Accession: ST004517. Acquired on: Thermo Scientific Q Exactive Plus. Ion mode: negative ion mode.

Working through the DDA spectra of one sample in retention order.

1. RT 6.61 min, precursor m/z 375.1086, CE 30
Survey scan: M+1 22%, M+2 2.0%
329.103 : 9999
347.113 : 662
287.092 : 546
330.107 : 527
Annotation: The ion is C19H19O8-.
Peak assignments: m/z 347.113 C18H19O7- loss of CO | m/z 329.103 C18H17O6- loss of CH2O2 | m/z 287.092 C16H15O5- loss of C3H4O3

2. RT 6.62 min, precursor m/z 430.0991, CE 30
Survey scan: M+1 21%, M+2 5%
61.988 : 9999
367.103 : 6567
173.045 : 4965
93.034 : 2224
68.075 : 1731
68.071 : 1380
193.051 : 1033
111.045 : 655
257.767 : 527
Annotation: The ion is best explained as C17H20NO12-.
Peak assignments: m/z 193.051 C10H9O4- | m/z 173.045 C7H9O5- | m/z 111.045 C6H7O2- | m/z 93.034 C6H5O-

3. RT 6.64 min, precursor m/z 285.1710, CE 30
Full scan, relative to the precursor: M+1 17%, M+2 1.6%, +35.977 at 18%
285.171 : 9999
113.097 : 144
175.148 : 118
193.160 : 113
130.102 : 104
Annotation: The ion is C15H25O5-.
Peak assignments: m/z 285.171 precursor | m/z 193.160 C13H21O- loss of C2H4O4 | m/z 175.148 C13H19- | m/z 113.097 C7H13O-
Candidates for C15H26O5 [M-H]-, with the chance of each: CCC(C=CCC1C(O)CC(O)C1CO)CCC(=O)O, p=0.06 | CC(CCCC1(C)OCC2(CCO)CCC1O2)C(=O)O, p=0.05 | CC1CC(CO)C(CO)C(O)C2CC(C)(C(=O)O)CC12 (in silico), p=0.03 | none of these, p=0.86
